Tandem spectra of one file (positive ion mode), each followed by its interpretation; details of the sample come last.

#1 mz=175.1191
strong (>30%): 60.0560 60.0812 [C3H10N+] 70.0654 [C4H8N+] 116.0707 [C5H10NO2+ (loss of CH5N3)] 117.0547 132.0212 159.0764 175.1191 [precursor]
medium (5-30%): 55.0547 [C4H7+] 57.0339 [C3H5O+] 71.0494 [C4H7O+] 72.0810 [C4H10N+] 99.0441 112.0870 [C5H10N3+ (loss of CH5NO2)] 113.0710 [C5H9N2O+ (loss of CH6N2O)] 115.0867 [C5H11N2O+ (loss of CH4N2O)] 116.1071 130.0977 [C5H12N3O+ (loss of CH3NO)] 158.0924 [C6H12N3O2+ (loss of NH3)]
weak (<5%): 71.0687 75.0443 87.0441 98.0600 112.0759 114.0551 [C5H8NO2+ (loss of CH7N3)] 133.0245 157.1084 [C6H13N4O+ (loss of H2O)] 158.0823
ID: C6H15N4O2+; most likely C6H14N4O2 as [M+H]+. No structure assigned. Class: Carboxylic acids and derivatives. Observed at 0.2 min.
Possible structures for C6H14N4O2 [M+H]+ (probability): Arginine, NC(N)=NCCCC(N)C(=O)O, p=44%; not listed, p=56%

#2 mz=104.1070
strong (>30%): 104.1070 [precursor]
medium (5-30%): 58.0656 [C3H8N+ dimethyliminium] 60.0448 [C2H6NO+ (loss of C3H8)] 60.0812 [C3H10N+ protonated trimethylamine] 87.0441
weak (<5%): 56.0499 59.0689 61.0110 61.0845 69.0338 69.0702 [C5H9+ (loss of H2O + NH3)] 86.0601 86.0965 [C5H12N+ (loss of H2O)] 88.0393
ID: Best structure, with high confidence: Choline, C[N+](C)(C)CCO (C5H14NO, [M]+). Class: Organonitrogen compounds. Observed at 0.2 min.
Possible structures for C5H14NO [M]+ (probability): Choline, C[N+](C)(C)CCO, p=92%; not listed, p=8%

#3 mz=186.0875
strong (>30%): 116.0708 [C5H10NO2+ (loss of C2H2N2O)]
medium (5-30%): 70.0654 [C4H8N+] 115.0504 [C4H7N2O2+ (loss of C3H5NO)] 128.0708 [C6H10NO2+ (loss of CH2N2O)] 142.0865 144.0770 [C5H10N3O2+ (loss of C2H2O)] 158.0812 186.0877 [precursor]
weak (<5%): 72.0810 [C4H10N+] 84.0445 84.0809 99.0553 100.0757 114.0551 117.0740 140.0709 140.1073 146.0814 [C6H12NO3+ (loss of CN2)] 170.0561
ID: Ion formula probably C7H12N3O3+. Observed at 0.3 min.
Possible structures for C7H11N3O3 [M+H]+ (probability): N=C(N)C(=O)N1CCCC1C(=O)O (in silico), p=11%; not listed, p=89%

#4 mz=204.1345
strong (>30%): 70.0654 [C4H8N+] 112.0870 [C5H10N3+ (loss of C3H8O3)]
medium (5-30%): 60.0448 [C2H6NO+] 72.0810 [C4H10N+] 118.0863 [C5H12NO2+ (loss of C3H6N2O)] 128.0708 [C6H10NO2+ (loss of C2H8N2O)] 140.0709 [C7H10NO2+ (loss of CH8N2O)] 146.0814 [C6H12NO3+ (loss of C2H6N2)] 158.0812 [C7H12NO3+ (loss of CH6N2)] 159.1128 [C7H15N2O2+ (loss of CH3NO)] 186.0764 204.1345 [precursor]
weak (<5%): 71.0687 100.0757 [C5H10NO+] 113.0903 114.0551 130.0865 [C6H12NO2+ (loss of C2H6N2O)] 138.0553 142.0865 [C7H12NO2+ (loss of CH6N2O)] 159.0845 187.0798 187.1080 188.0920
ID: The ion is C8H18N3O3+. Observed at 0.3 min.

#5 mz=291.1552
strong (>30%): 84.0809 [C5H10N+] 291.1552 [precursor]
medium (5-30%): 70.0654 [C4H8N+] 72.0811 [C4H10N+] 85.0843 86.0965 [C5H12N+] 112.0871 129.1025 [C6H13N2O+] 130.0866 [C6H12NO2+] 143.1182 [C7H15N2O+] 147.1131 [C6H15N2O2+] 166.1228 [C10H16NO+] 173.0924 [C7H13N2O3+] 173.1287 [C8H17N2O2+] 209.1288 [C11H17N2O2+ (loss of CH6O4)] 210.1128 [C11H16NO3+ (loss of CH7NO3)] 228.1232 [C11H18NO4+ (loss of CH5NO2)] 229.1547 [C11H21N2O3+ (loss of CH2O3)] 245.1498 [C11H21N2O4+ (loss of CH2O2)] 273.1443 [C12H21N2O5+ (loss of H2O)]
weak (<5%): 127.0869 [C6H11N2O+] 130.0502 [C5H8NO3+] 160.0969 [C7H14NO3+] 171.1130 [C8H15N2O2+] 191.1181 [C11H15N2O+] 237.1235 [C12H17N2O3+ (loss of 3 H2O)] 249.1445 [C10H21N2O5+ (loss of C2H2O)] 255.1341 [C12H19N2O4+ (loss of 2 H2O)]
ID: C12H23N2O6+; most likely C12H22N2O6 as [M+H]+. No structure assigned. Class: Carboxylic acids and derivatives. Observed at 0.3 min.
Possible structures for C12H22N2O6 [M+H]+ (probability): CC(O)(CC(=O)O)CC(=O)NC(CCCCN)C(=O)O, p=17%; CC(O)(CC(=O)O)CC(=O)NCCCCC(N)C(=O)O (in silico), p=6%; not listed, p=77%

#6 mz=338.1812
strong (>30%): 132.1022 [C6H14NO2+] 244.1180 [C11H18NO5+ (loss of C3H10O3)] 320.1704 [C14H26NO7+ (loss of H2O)]
medium (5-30%): 72.0810 [C4H10N+] 84.0809 [C5H10N+] 86.0965 [C5H12N+] 97.0285 [C5H5O2+] 113.0598 [C6H9O2+] 118.0864 [C5H12NO2+] 130.0866 [C6H12NO2+] 143.0580 196.0974 198.1130 245.1214 274.1651 [C13H24NO5+ (loss of CH2O2 + H2O)] 321.1738
weak (<5%): 70.0654 81.0336 85.0286 87.0442 110.0714 127.0393 143.0705 150.0915 [C9H12NO+] 168.1021 185.0813 338.1807 [precursor]
ID: C14H28NO8+; most likely C14H27NO8 as [M+H]+. No structure assigned. Class: Carboxylic acids and derivatives. Observed at 0.4 min.

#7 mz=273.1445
strong (>30%): 255.1340 [C12H19N2O4+ (loss of H2O)] 273.1444 [precursor]
medium (5-30%): 70.0654 [C4H8N+] 72.0810 [C4H10N+] 81.0336 [C5H5O+] 84.0445 [C4H6NO+] 84.0809 [C5H10N+] 86.0965 [C5H12N+] 97.0286 [C5H5O2+] 112.0758 [C6H10NO+] 125.0713 [C6H9N2O+] 128.0709 [C6H10NO2+] 129.1026 [C6H13N2O+] 130.0502 [C5H8NO3+] 130.0866 [C6H12NO2+] 140.0822 156.0657 [C7H10NO3+] 177.1024 [C10H13N2O+ (loss of C2H8O4)] 179.1182 [C10H15N2O+ (loss of C2H6O4)] 191.1182 [C11H15N2O+ (loss of CH6O4)] 211.1080 [C10H15N2O3+ (loss of C2H6O2)] 219.1129 [C12H15N2O2+ (loss of 3 H2O)] 227.1387 [C11H19N2O3+ (loss of CH2O2)] 237.1235 [C12H17N2O3+ (loss of 2 H2O)] 256.0814
weak (<5%): 116.0707 [C5H10NO2+] 175.1194 228.1232 [C11H18NO4+ (loss of CH3NO)]
ID: C12H21N2O5+; most likely C12H20N2O5 as [M+H]+. No structure assigned. Class: Diazines. Observed at 0.4 min.

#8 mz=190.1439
strong (>30%): 72.0810 [C4H10N+] 118.0864 [C5H12NO2+ (loss of C4H8O)] 130.0502 144.1385 [C8H18NO+ (loss of CH2O2)] 190.1441 [precursor]
medium (5-30%): 70.0654 [C4H8N+] 73.0844 84.0444 [C4H6NO+] 84.0809 [C5H10N+] 85.0648 [C5H9O+] 86.0965 [C5H12N+] 90.0550 [C3H8NO2+] 102.0551 [C4H8NO2+ (loss of C5H12O)] 102.0914 [C5H12NO+ (loss of C4H8O2)] 112.0758 [C6H10NO+ (loss of C3H10O2)] 116.0708 [C5H10NO2+ (loss of C4H10O)] 119.0898 126.1280 [C8H16N+ (loss of CH2O2 + H2O)] 130.0866 [C6H12NO2+ (loss of C3H8O)] 143.1181 144.1022 [C7H14NO2+ (loss of C2H6O)] 145.1417 154.0863 162.0550 172.0969 172.1332 [C9H18NO2+ (loss of H2O)]
weak (<5%): 69.0338 [C4H5O+] 156.0765
ID: C9H20NO3+; most likely C9H19NO3 as [M+H]+. No structure assigned. Class: Carboxylic acids and derivatives. Observed at 0.5 min.

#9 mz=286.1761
strong (>30%): 70.0654 [C4H8N+] 141.1026 [C7H13N2O+] 215.1391 [C10H19N2O3+ (loss of C3H5NO)]
medium (5-30%): 72.0810 [C4H10N+] 84.0809 [C5H10N+] 86.0965 129.1025 [C6H13N2O+] 130.0867 [C6H12NO2+] 169.0973 [C8H13N2O2+] 171.1492 185.1651 187.1082 [C8H15N2O3+ (loss of C5H9NO)] 216.1422 286.1762 [precursor]
weak (<5%): 69.0702 71.0688 84.0445 98.0602 [C5H8NO+] 116.0709 [C5H10NO2+] 118.0864 [C5H12NO2+] 128.0709 142.0865 147.1131 [C6H15N2O2+] 173.0922 199.1449 240.1346 269.1134 269.1497 [C13H21N2O4+ (loss of NH3)]
ID: Level 3: related to the [M+H]+ ion of alanylprolyllysine, CC(N)C(=O)N1CCCC1C(=O)NC(CCCCN)C(=O)O, with -CH3N (-29.0265 Da). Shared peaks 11, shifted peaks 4. Formula C13H23N3O4, [M+H]+. The scaffold is a hypothesis. Observed at 0.5 min.

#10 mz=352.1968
strong (>30%): 258.1336 [C12H20NO5+ (loss of C3H10O3)] 334.1859 [C15H28NO7+ (loss of H2O)]
medium (5-30%): 84.0808 [C5H10N+] 86.0965 [C5H12N+] 88.0394 [C3H6NO2+] 97.0285 [C5H5O2+] 113.0598 [C6H9O2+] 132.1022 [C6H14NO2+] 143.0579 210.1128 212.1284 259.1372 288.1803 [C14H26NO5+ (loss of CH2O2 + H2O)] 335.1890
weak (<5%): 70.0654 81.0336 85.0285 87.0442 112.0395 120.0809 127.0392 138.0554 143.0704 144.1023 164.1069 168.1018 185.0808 237.1210
ID: The ion is C15H30NO8+. Class: Carboxylic acids and derivatives. Observed at 0.5 min.

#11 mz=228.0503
strong (>30%): 70.0655 139.0394 [C7H7O3+ (loss of C2H3NO3)] 154.0500 [C7H8NO3+ (loss of C2H2O3)] 182.0452 [C8H8NO4+ (loss of CH2O2)] 228.0503 [precursor]
medium (5-30%): 74.0239 [C2H4NO2+] 84.0445 [C4H6NO+] 96.0444 [C5H6NO+] 110.0602 [C6H8NO+] 111.0442 [C6H7O2+] 113.9639 114.0552 [C5H8NO2+] 124.0396 [C6H6NO2+] 126.0553 [C6H8NO2+] 138.0554 [C7H8NO2+ (loss of C2H2O4)] 140.0427 156.0657 [C7H10NO3+ (loss of C2O3)] 168.0293 [C7H6NO4+ (loss of C2H4O2)] 186.0401 [C7H8NO5+ (loss of C2H2O)] 200.0559 [C8H10NO5+ (loss of CO)]
weak (<5%): 68.0498 [C4H6N+] 127.0393 128.0709 129.1026 142.0502 [C6H8NO3+ (loss of C3H2O3)] 155.0535 184.0431 209.0924
ID: Ion formula probably C9H10NO6+. Observed at 0.6 min.

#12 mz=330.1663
strong (>30%): 86.0965 [C5H12N+] 98.0601 [C5H8NO+] 101.0710 [C4H9N2O+] 194.0817 [C10H12NO3+]
medium (5-30%): 70.0654 [C4H8N+] 72.0811 [C4H10N+] 73.0763 [C3H9N2+] 84.0809 [C5H10N+] 90.0549 [C3H8NO2+] 116.0708 [C5H10NO2+] 139.0868 [C7H11N2O+] 140.0711 [C7H10NO2+] 166.0864 [C9H12NO2+] 169.0975 [C8H13N2O2+] 180.1134 [C9H14N3O+] 181.0974 [C9H13N2O2+] 185.1650 [C10H21N2O+] 197.1292 [C10H17N2O2+] 198.1244 [C9H16N3O2+] 212.0921 [C10H14NO4+] 215.1391 [C10H19N2O3+] 230.1028 [C10H16NO5+] 268.1656 [C13H22N3O3+ (loss of CH2O3)] 294.1456 [C14H20N3O4+ (loss of 2 H2O)] 330.1657 [precursor]
weak (<5%): 99.0635 184.0975 [C9H14NO3+] 269.1695
ID: Ion formula probably C14H24N3O6+. Observed at 0.6 min.

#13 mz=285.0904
strong (>30%): 56.0500 [C3H6N+]
medium (5-30%): 184.0430 [C8H10NO2S+] 239.0849 [C11H15N2O2S+ (loss of CH2O2)] 285.0904 [precursor]
weak (<5%): 57.0533 70.0654 84.0809 88.0216 102.0550 134.0273 154.0322 180.0480 [C9H10NOS+] 222.0585 240.0887
ID: C12H17N2O4S+; most likely C12H16N2O4S as [M+H]+. No structure assigned. Class: Carboxylic acids and derivatives. Observed at 0.6 min.
Possible structures for C12H16N2O4S [M+H]+ (probability): CC(=O)Nc1ccc(O)c(SCCC(N)C(=O)O)c1 (in silico), p=22%; not listed, p=78%

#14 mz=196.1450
strong (>30%): 95.0604 [C5H7N2+] 112.0871 [C5H10N3+ (loss of C5H8O)] 196.1450 [precursor]
medium (5-30%): 96.0638 136.0762 [C8H10NO+ (loss of C2H8N2)] 150.0552 172.9525 178.1341 [C10H16N3+ (loss of H2O)]
weak (<5%): 57.0703 70.0654 96.0443 113.0904 137.0600 151.0585 152.0708 154.9419 168.0657 179.1375
ID: C10H18N3O+; most likely C10H17N3O as [M+H]+. No structure assigned. Class: Fatty Acyls. Observed at 0.7 min.

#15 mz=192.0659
strong (>30%): 146.0603 [C9H8NO+ (loss of CH2O2)] 192.0659 [precursor]
medium (5-30%): 88.0394 [C3H6NO2+] 146.0273 147.0636 170.9142 170.9733 188.9250
weak (<5%): 70.0655 86.9900 100.0215 105.0006 107.9600 120.0810 141.9709 142.9786 186.9681
ID: The ion is C10H10NO3+. May be an in-source fragment. Observed at 0.7 min.

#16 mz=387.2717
strong (>30%): 70.0654 [C4H8N+] 86.0965 [C5H12N+] 156.0768 [C6H10N3O2+] 387.2711 [precursor]
medium (5-30%): 52.9416 53.0685 60.0561 72.0811 [C4H10N+] 84.0446 [C4H6NO+] 84.0810 [C5H10N+] 110.0716 [C5H8N3+] 112.0872 [C5H10N3+] 127.0400 [C6H7O3+] 129.0659 [C5H9N2O2+] 129.1024 [C6H13N2O+] 130.0869 [C6H12NO2+] 143.0707 [C7H11O3+] 146.9659 157.1088 [C6H13N4O+] 173.0926 [C7H13N2O3+] 189.1244 [C8H17N2O3+] 211.1564 [C10H19N4O+] 225.1712 [C11H21N4O+] 231.1706 [C11H23N2O3+] 271.1765 [C12H23N4O3+] 274.1881 [C11H24N5O3+] 288.2034 [C12H26N5O3+ (loss of C5H9NO)] 370.7639
ID: C17H35N6O4+; most likely C17H34N6O4 as [M+H]+. No structure assigned. Observed at 0.8 min.

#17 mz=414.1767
strong (>30%): 305.1386 [C17H21O5+] 351.1444 [C18H23O7+ (loss of CH5NO2)]
medium (5-30%): 67.9425 70.0655 72.0810 84.0810 89.8685 100.9646 117.9501 121.8891 135.9778 156.0766 166.0934 178.0323 208.8558 271.2018 287.1283 [C17H19O4+] 297.1125 [C18H17O4+] 306.1436 315.1231 [C18H19O5+ (loss of CH9NO4)] 316.1257 323.1491 [C17H23O6+ (loss of C2H5NO3)] 333.1339 [C18H21O6+ (loss of CH7NO3)] 352.1476 379.1387 [C19H23O8+ (loss of H2O + NH3)] 383.6715 397.1497 [C19H25O9+ (loss of NH3)] 406.8853
ID: The ion is C19H28NO9+. Observed at 0.9 min.

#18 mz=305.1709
strong (>30%): 100.0758 [C5H10NO+] 146.0815 [C6H12NO3+]
medium (5-30%): 72.0811 [C4H10N+] 74.0604 [C3H8NO+] 84.0809 [C5H10N+] 86.0965 [C5H12N+] 90.9767 101.0792 116.0707 [C5H10NO2+] 128.0710 [C6H10NO2+] 130.0864 [C6H12NO2+] 132.1023 [C6H14NO2+] 145.0974 [C6H13N2O2+] 173.0920 [C7H13N2O3+] 259.1653 [C12H23N2O4+ (loss of CH2O2)] 260.1689 287.1604 [C13H23N2O5+ (loss of H2O)] 305.1703 [precursor]
weak (<5%): 69.0703 70.0656 84.0446 [C4H6NO+] 129.1024 [C6H13N2O+] 130.0656 [C9H8N+] 147.0850 158.1171 241.1544 253.8814 277.0276
ID: C13H25N2O6+; most likely C13H24N2O6 as [M+H]+. No structure assigned. Observed at 1.0 min.
Possible structures for C13H24N2O6 [M+H]+ (probability): CCC(C)C(NC(=O)C(NC(C)C(=O)O)C(C)O)C(=O)O (in silico), p=5%; CCC(C)C(NC(=O)C(C)NC(C(=O)O)C(C)O)C(=O)O (in silico), p=5%; not listed, p=90%

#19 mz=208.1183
strong (>30%): 81.0701 [C6H9+] 96.0444 127.0756 [C7H11O2+ (loss of CH7NO3)] 145.0861 [C7H13O3+ (loss of CH5NO2)]
medium (5-30%): 59.0496 [C3H7O+] 64.0163 69.0702 [C5H9+] 70.0654 71.0494 [C4H7O+] 84.9598 87.0443 [C4H7O2+] 109.0651 [C7H9O+ (loss of CH9NO4)] 125.9866 128.0793 131.0857 143.9970 149.0596 149.0964 162.0547 173.0812 [C8H13O4+ (loss of H2O + NH3)] 174.0841 174.9852 184.9696 185.9280 186.9677 190.0504 202.9406 203.9383
ID: The ion is C8H18NO5+. Observed at 1.4 min.

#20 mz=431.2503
strong (>30%): 70.0655 [C4H8N+] 187.1445 [C9H19N2O2+] 217.1185 [C9H17N2O4+]
medium (5-30%): 74.0604 [C3H8NO+] 86.0965 [C5H12N+] 101.0711 [C4H9N2O+] 199.1085 [C9H15N2O3+] 215.1390 [C10H19N2O3+] 218.1217
weak (<5%): 52.9927 71.0687 72.0811 [C4H10N+] 84.0445 [C4H6NO+] 84.0808 [C5H10N+] 96.0983 98.1167 106.8596 120.8700 151.0649 189.1514 235.8679 241.8114 274.8408
ID: C19H35N4O7+; most likely C19H34N4O7 as [M+H]+. No structure assigned. Class: Polypeptides. Observed at 1.5 min.
Possible structures for C19H34N4O7 [M+H]+ (probability): CCC(C)C(N)C(=O)NC(C(=O)N1CCCC1C(=O)NC(C(=O)O)C(C)O)C(C)O (in silico), p=20%; not listed, p=80%

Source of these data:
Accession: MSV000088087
